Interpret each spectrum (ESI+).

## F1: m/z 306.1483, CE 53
- major (over 50%): 84.0809 [C5H10N+] 132.0844 [C6H14NS+]
- moderate (10 to 50%): 61.0109 [C2H5S+] 306.1497 [precursor]
- minor (up to 10%): 70.0653 [C4H8N+] 85.0843 91.0543 133.0880 180.1022 [C10H14NO2+]
What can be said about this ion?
Best ion formula, uncertain: C12H24N3O4S+. RT = 5.1 min

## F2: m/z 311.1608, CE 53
- major (over 50%): 311.1612 [precursor]
- moderate (10 to 50%): 67.0545 [C5H7+] 70.0653 [C4H8N+] 79.0544 [C6H7+] 80.0496 [C5H6N+] 81.0337 [C5H5O+] 81.0700 [C6H9+] 84.0809 [C5H10N+] 91.0544 [C7H7+] 95.0493 [C6H7O+] 96.0445 [C5H6NO+] 110.0603 [C6H8NO+] 116.0708 [C5H10NO2+] 125.0474 [C6H7NO2+•] 127.0394 [C6H7O3+] 138.0552 [C7H8NO2+] 140.0709 [C7H10NO2+] 141.1026 [C7H13N2O+] 180.0658 [C9H10NO3+] 184.0973 [C9H14NO3+] 213.1239 [C10H17N2O3+ (C5H6O2 lost)] 234.0765 [C12H12NO4+ (C3H11NO lost)] 264.0855 276.0873
- minor (up to 10%): 68.0497 [C4H6N+] 82.0653 [C5H8N+] 86.0602 [C4H8NO+] 94.0653 [C6H8N+] 95.0857 [C7H11+] 105.0700 [C8H9+] 130.0865 [C6H12NO2+] 169.0976 [C8H13N2O2+] 206.0808 [C11H12NO3+] 292.2637 294.0981 294.1356
What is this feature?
Best ion formula, uncertain: C15H23N2O5+. RT = 5.1 min

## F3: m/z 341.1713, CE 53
- major (over 50%): 70.0653 [C4H8N+]
- moderate (10 to 50%): 65.0388 [C5H5+] 67.0545 [C5H7+] 68.0498 [C4H6N+] 69.0337 [C4H5O+] 69.0701 [C5H9+] 79.0544 [C6H7+] 80.0497 [C5H6N+] 81.0336 [C5H5O+] 81.0701 [C6H9+] 84.0809 [C5H10N+] 86.0965 [C5H12N+] 91.0543 [C7H7+] 93.0700 [C7H9+] 95.0493 [C6H7O+] 99.0441 [C5H7O2+] 105.0700 [C8H9+] 108.0810 [C7H10N+] 111.0442 [C6H7O2+] 112.0759 [C6H10NO+] 116.0708 [C5H10NO2+] 127.0392 [C6H7O3+] 178.0867 [C10H12NO2+] 180.1023 [C10H14NO2+] 182.0817 [C9H12NO3+] 198.1126 [C10H16NO3+] 206.0813 [C11H12NO3+] 207.0661 [C11H11O4+] 208.0973 [C11H14NO3+] 224.0920 [C11H14NO4+] 240.2324 276.1234 [C15H18NO4+ (CH7NO2 lost)] 306.1339 [C16H20NO5+ (H2O + NH3 lost)] 323.1612 [C16H23N2O5+ (H2O lost)] 324.1438 [C16H22NO6+ (NH3 lost)] 341.1744 [precursor]
What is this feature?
Ion formula C16H25N2O6+; adduct and structure open. RT = 5.2 min

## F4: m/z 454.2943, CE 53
- major (over 50%): 313.2742 [C19H37O3+]
- moderate (10 to 50%): 57.0702 [C4H9+] 62.0603 [C2H8NO+] 67.0544 [C5H7+] 69.0701 [C5H9+] 70.0653 [C4H8N+] 71.0857 [C5H11+] 79.0544 [C6H7+] 81.0700 [C6H9+] 84.0809 [C5H10N+] 86.0966 91.0544 [C7H7+] 93.0701 [C7H9+] 95.0494 [C6H7O+] 95.0857 [C7H11+] 98.9844 [H4O4P+] 105.0701 [C8H9+] 107.0856 [C8H11+] 109.1015 [C8H13+] 110.0715 119.0856 [C9H11+] 121.1015 [C9H13+] 133.1014 [C10H13+] 145.1017 [C11H13+] 147.1173 [C11H15+] 149.1329 [C11H17+] 159.1171 [C12H15+] 161.1329 [C12H17+] 173.1326 [C13H17+] 189.1641 [C14H21+] 314.2781 437.3430
- minor (up to 10%): 135.1170 [C10H15+] 201.1645 [C15H21+] 251.1392 282.2793 [C18H36NO+]
Which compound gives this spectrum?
Fragments are those of a lysophosphatidylethanolamine. Mass fits LPE 16:0, C21H44NO7P, as [M+H]+. RT = 5.2 min

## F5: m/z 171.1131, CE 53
- major (over 50%): 171.1132 [precursor]
- moderate (10 to 50%): 67.0544 [C5H7+] 72.0446 [C3H6NO+ (C5H9NO lost)] 72.0809 [C4H10N+ (C4H5NO2 lost)] 83.0493 [C5H7O+ (C3H8N2O lost)] 83.0857 [C6H11+ (C2H4N2O2 lost)] 84.0809 [C5H10N+ (C3H5NO2 lost)] 89.0711 [C3H9N2O+ (C5H6O lost)] 96.0809 [C6H10N+ (C2H5NO2 lost)] 109.1014 111.0442 [C6H7O2+ (C2H8N2 lost)] 124.0760 [C7H10NO+ (CH5NO lost)] 125.0600 [C7H9O2+ (CH6N2 lost)] 125.1075 [C7H13N2+ (CH2O2 lost)] 126.0916 [C7H12NO+ (CH3NO lost)] 129.1025 [C6H13N2O+ (C2H2O lost)] 142.0866 [C7H12NO2+ (CH3N lost)] 154.0863 [C8H12NO2+ (NH3 lost)]
- minor (up to 10%): 58.0654 [C3H8N+] 68.0497 [C4H6N+] 70.0653 [C4H8N+] 79.0544 [C6H7+ (C2H8N2O2 lost)] 81.0701 [C6H9+ (C2H6N2O2 lost)] 82.0652 [C5H8N+ (C3H7NO2 lost)] 84.0445 [C4H6NO+ (C4H9NO lost)] 97.1013 [C7H13+ (CH2N2O2 lost)] 107.0857 108.0810 [C7H10N+ (CH5NO2 lost)] 110.0603 [C6H8NO+ (C2H7NO lost)] 112.0758 [C6H10NO+ (C2H5NO lost)] 114.0916 [C6H12NO+ (C2H3NO lost)] 125.0965 129.0548 130.0866 [C6H12NO2+ (C2H3N lost)] 152.0708 153.0550
Identity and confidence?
Ion formula C8H15N2O2+; adduct and structure open. RT = 5.2 min

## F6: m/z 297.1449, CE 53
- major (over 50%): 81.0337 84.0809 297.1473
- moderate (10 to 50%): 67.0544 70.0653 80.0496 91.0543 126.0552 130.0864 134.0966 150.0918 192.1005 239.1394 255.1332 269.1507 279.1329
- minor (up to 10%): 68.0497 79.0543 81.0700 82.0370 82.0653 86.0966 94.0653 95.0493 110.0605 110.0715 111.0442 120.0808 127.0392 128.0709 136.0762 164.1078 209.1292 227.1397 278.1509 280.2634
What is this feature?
No annotation. RT = 5.2 min

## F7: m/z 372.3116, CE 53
- major (over 50%): 67.0545 [C5H7+] 81.0701 [C6H9+] 95.0857 [C7H11+] 210.1494 245.2267 [C18H29+] 263.2375 [C18H31O+]
- moderate (10 to 50%): 69.0701 [C5H9+] 70.0653 79.0544 [C6H7+] 83.0857 [C6H11+] 86.0965 91.0544 [C7H7+] 93.0700 [C7H9+] 95.0492 [C6H7O+] 97.1014 [C7H13+] 100.1122 105.0701 [C8H9+] 107.0858 [C8H11+] 109.1014 [C8H13+] 111.0443 [C6H7O2+] 116.0706 121.1014 [C9H13+] 123.1170 [C9H15+] 128.0707 133.1014 [C10H13+] 135.1172 [C10H15+] 147.1171 [C11H15+] 149.1330 [C11H17+] 161.1330 [C12H17+] 182.1545 [C11H20NO+] 228.1598 [C12H22NO3+] 264.2407 337.2124 337.2741 [C21H37O3+ (H2O + NH3 lost)] 355.2231 355.2641
Which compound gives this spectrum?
Ion formula C21H42NO4+; adduct and structure open. RT = 5.3 min

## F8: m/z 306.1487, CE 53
- major (over 50%): 84.0809 [C5H10N+] 132.0844 [C6H14NS+]
- moderate (10 to 50%): 61.0109 [C2H5S+] 70.0653 [C4H8N+] 306.1498 [precursor]
- minor (up to 10%): 65.0388 67.0545 79.0544 81.0338 81.0700 85.0842 91.0544 [C7H7+] 95.0493 127.0392 133.0882 147.0444 [C9H7O2+] 162.0916 180.0665 180.1021 [C10H14NO2+] 219.0656 288.1266 289.1223
What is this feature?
Best ion formula, uncertain: C12H24N3O4S+. RT = 5.3 min

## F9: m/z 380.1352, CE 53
- major (over 50%): 65.0388 [C5H5+] 70.0654 [C4H8N+] 79.0544 [C6H7+] 84.0810 [C5H10N+] 91.0544 [C7H7+] 95.0494 [C6H7O+] 127.0392 [C6H7O3+] 236.0919 [C12H14NO4+] 254.1026 [C12H16NO5+] 362.1239 [C18H20NO7+ (H2O lost)] 380.1350 [precursor]
- moderate (10 to 50%): 67.0544 [C5H7+] 69.0337 [C4H5O+] 72.0810 [C4H10N+] 80.0496 [C5H6N+] 81.0337 [C5H5O+] 81.0700 [C6H9+] 83.0493 [C5H7O+] 93.0700 [C7H9+] 94.0654 [C6H8N+] 95.0856 [C7H11+] 96.0445 [C5H6NO+] 103.0545 [C8H7+] 105.0700 [C8H9+] 106.0654 [C7H8N+] 107.0495 [C7H7O+] 110.0605 [C6H8NO+] 111.0442 [C6H7O2+] 115.0543 [C9H7+] 116.0706 [C5H10NO2+] 120.0446 [C7H6NO+] 120.0812 [C8H10N+] 128.0709 [C6H10NO2+] 147.0444 [C9H7O2+] 235.0607 [C12H11O5+] 254.1389
Identity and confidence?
Best ion formula, uncertain: C18H22NO8+. RT = 5.3 min

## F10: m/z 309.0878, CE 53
- major (over 50%): 263.0818 [C16H11N2O2+ (CH2O2 lost)] 309.0875 [precursor]
- moderate (10 to 50%): 67.0544 [C5H7+] 70.0653 79.0544 [C6H7+] 80.0496 [C5H6N+] 81.0337 [C5H5O+] 81.0700 84.0809 91.0544 [C7H7+] 95.0493 [C6H7O+] 107.0494 [C7H7O+] 110.0602 127.0392 [C6H7O3+] 134.0802 144.0811 166.0863 184.0972 205.0765 [C14H9N2+] 206.0834 [C14H10N2+•] 218.0814 264.0852 281.0924 [C16H13N2O3+ (CO lost)] 291.1342 292.2637
- minor (up to 10%): 65.0388 [C5H5+] 82.0653 86.0602 93.0700 95.0856 105.0701 111.0443 [C6H7O2+] 115.0543 [C9H7+] 177.0569 182.0812 292.1198
What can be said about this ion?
Ion C17H13N2O4+, likely [M+H]+ of C17H12N2O4; structure open. RT = 5.3 min.
Candidates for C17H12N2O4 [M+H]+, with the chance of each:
Flazin, O=C(O)c1cc2c([nH]c3ccccc32)c(-c2ccc(CO)o2)n1: 0.16
something else: 0.84

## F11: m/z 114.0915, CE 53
- major (over 50%): 70.0653 [C4H8N+ (C2H4O lost)] 74.0602 [C3H8NO+ (C3H4 lost)]
- moderate (10 to 50%): 59.0494 [C3H7O+ (C3H5N lost)] 71.0493 [C4H7O+ (C2H5N lost)] 72.0811 [C4H10N+ (C2H2O lost)]
- minor (up to 10%): 56.0498 [C3H6N+ (C3H6O lost)] 56.9650 57.0336 69.0336 69.0700 71.0685 72.0445 [C3H6NO+ (C3H6 lost)] 73.0648 74.0965 75.0443 75.0635 80.0577 87.0442 87.0636 88.0757 91.0543 98.0604 99.0442 100.0393
Which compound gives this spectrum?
Ion C6H12NO+, likely [M+H]+ of C6H11NO; structure open. RT = 5.3 min.
Candidates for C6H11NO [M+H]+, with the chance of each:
2,4,5-trimethyl-2,5-dihydro-1,3-oxazole, CC1=NC(C)OC1C: 0.17
something else: 0.83

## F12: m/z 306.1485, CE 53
- major (over 50%): 84.0809 [C5H10N+] 132.0845 [C6H14NS+]
- moderate (10 to 50%): 61.0109 [C2H5S+] 70.0653 [C4H8N+] 306.1499 [precursor]
- minor (up to 10%): 65.0389 67.0545 79.0544 80.0497 81.0336 81.0700 85.0843 91.0544 [C7H7+] 93.0701 95.0493 120.0809 127.0390 133.0879 147.0444 [C9H7O2+] 162.0918 180.0664 180.1022 [C10H14NO2+] 219.0654 288.1275 289.1234
Which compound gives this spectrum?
Best ion formula, uncertain: C12H24N3O4S+. RT = 5.3 min

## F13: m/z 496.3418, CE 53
- major (over 50%): 104.1072 [C5H14NO+] 184.0739 [C5H15NO4P+]
- moderate (10 to 50%): 60.0811 [C3H10N+] 70.0654 [C4H8N+] 71.0731 86.0966 [C5H12N+] 98.9844 [H4O4P+] 125.0001 [C2H6O4P+] 496.3407 [precursor]
- minor (up to 10%): 56.0498 58.0654 67.0544 [C5H7+] 69.0702 72.0809 79.0544 81.0337 81.0700 84.0809 [C5H10N+] 87.0999 91.0544 [C7H7+] 92.0418 93.0700 95.0494 95.0857 103.0542 105.0699 105.1104 110.0714 116.0707 120.0811 185.0777 313.2738 478.3310 [C24H49NO6P+ (H2O lost)] 479.3392
Identity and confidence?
Fragments are those of a lysophosphatidylcholine. Mass fits LPC 16:0, C24H50NO7P, as [M+H]+. RT = 5.4 min

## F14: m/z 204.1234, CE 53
- major (over 50%): 86.0966 [C5H12N+]
- moderate (10 to 50%): 158.1179 [C8H16NO2+ (CH2O2 lost)]
- minor (up to 10%): 67.0545 69.0701 [C5H9+] 70.0653 87.0999 91.0544 98.0966 132.1022 [C6H14NO2+ (C3H4O2 lost)] 204.1236 [precursor]
Annotation?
Ion formula C9H18NO4+; adduct and structure open. RT = 5.4 min

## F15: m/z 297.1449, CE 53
- major (over 50%): 81.0337 [C5H5O+] 297.1453 [precursor]
- moderate (10 to 50%): 67.0545 [C5H7+] 70.0653 [C4H8N+] 80.0496 [C5H6N+] 84.0809 [C5H10N+] 126.0553 [C6H8NO2+] 130.0865 [C6H12NO2+] 134.0967 [C9H12N+] 192.1011 239.1393 [C12H19N2O3+ (C2H2O2 lost)] 255.1328
- minor (up to 10%): 68.0498 [C4H6N+] 79.0544 [C6H7+] 82.0653 [C5H8N+] 86.0966 [C5H12N+] 91.0544 [C7H7+] 94.0654 [C6H8N+] 95.0494 [C6H7O+] 96.0445 [C5H6NO+] 110.0603 [C6H8NO+] 110.0715 111.0442 [C6H7O2+] 116.0707 [C5H10NO2+] 120.0811 [C8H10N+] 127.0394 [C6H7O3+] 128.0705 [C6H10NO2+] 150.0916 [C9H12NO+] 164.1073 [C10H14NO+] 197.1287 [C10H17N2O2+] 209.1291 [C11H17N2O2+ (C3H4O3 lost)] 251.1392 [C13H19N2O3+ (CH2O2 lost)] 269.1500 [C13H21N2O4+ (CO lost)] 278.1502 279.1333 280.1152
What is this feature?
Ion formula C14H21N2O5+; adduct and structure open. RT = 5.4 min

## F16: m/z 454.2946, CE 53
- major (over 50%): 67.0545 [C5H7+] 70.0654 [C4H8N+] 79.0544 [C6H7+] 91.0544 [C7H7+] 95.0857 [C7H11+] 105.0701 [C8H9+] 313.2744 [C19H37O3+]
- moderate (10 to 50%): 62.0603 [C2H8NO+] 69.0701 [C5H9+] 81.0701 [C6H9+] 84.0810 [C5H10N+] 86.0967 93.0701 [C7H9+] 95.0495 [C6H7O+] 100.1123 [C6H14N+] 103.0544 [C8H7+] 107.0858 [C8H11+] 109.1014 [C8H13+] 116.0705 [C5H10NO2+] 119.0858 [C9H11+] 121.1016 [C9H13+] 131.0858 [C10H11+] 133.1016 [C10H13+] 135.1171 [C10H15+] 145.1015 [C11H13+] 147.1174 [C11H15+] 149.1330 [C11H17+] 159.1172 [C12H15+] 161.1329 [C12H17+] 173.1331 [C13H17+] 175.1488 [C13H19+] 189.1644 [C14H21+] 231.1749 [C16H23O+] 314.2778 419.3318 437.3427
Identity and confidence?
Level 3: LPE 16:0 | C21H44NO7P | [M+H]+. RT = 5.4 min

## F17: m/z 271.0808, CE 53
- major (over 50%): 127.0392 [C6H7O3+] 165.0551 [C9H9O3+]
- moderate (10 to 50%): 65.0388 [C5H5+] 91.0544 [C7H7+] 95.0493 [C6H7O+] 101.0235 [C4H5O3+] 123.0442 [C7H7O2+] 151.0393 [C8H7O3+] 153.0549 [C8H9O3+] 169.0500 [C8H9O4+] 179.0708 [C10H11O3+ (C2H4O4 lost)] 183.0657 [C9H11O4+ (C3H4O3 lost)] 193.0502 [C10H9O4+ (C2H6O3 lost)] 207.0658 [C11H11O4+ (CH2O2 + H2O lost)] 225.0761 [C11H13O5+ (CH2O2 lost)] 235.0606 [C12H11O5+ (2 H2O lost)] 243.0862 [C11H15O6+ (CO lost)] 253.0709 [C12H13O6+ (H2O lost)] 255.0868
- minor (up to 10%): 55.0182 [C3H3O+] 67.0544 [C5H7+] 68.9973 [C3HO2+] 79.0543 [C6H7+] 81.0335 [C5H5O+] 115.0545 [C9H7+] 128.0423 137.0600 [C8H9O2+] 141.0548 [C7H9O3+] 153.0184 [C7H5O4+] 166.0575 181.0503 [C9H9O4+ (C3H6O3 lost)] 195.0661 [C10H11O4+ (C2H4O3 lost)] 211.0607 [C10H11O5+ (C2H4O2 lost)] 236.0628 254.0751 271.0814 [precursor]
Identity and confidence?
Ion C12H15O7+, likely [M+H]+ of C12H14O7; structure open. RT = 5.5 min

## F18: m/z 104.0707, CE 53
- major (over 50%): 87.0442 [C4H7O2+ (NH3 lost)]
- moderate (10 to 50%): 69.0337 [C4H5O+ (H2O + NH3 lost)]
- minor (up to 10%): 56.0497 57.0336 58.0653 61.0109 62.9293 79.0543 86.0603 [C4H8NO+ (H2O lost)] 92.0422 95.0491 104.0707 [precursor]
What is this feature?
Ion formula C4H10NO2+; adduct and structure open. RT = 5.5 min

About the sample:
Species named by the depositors: Mus musculus
MS platform: Thermo Q Exactive Orbitrap
This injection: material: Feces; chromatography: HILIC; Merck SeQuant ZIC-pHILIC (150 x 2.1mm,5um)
Dataset: Human to mouse microbiota transfer model demonstrates disease-modifying effects of the short-chain fatty acid biotherapy modified microbiota
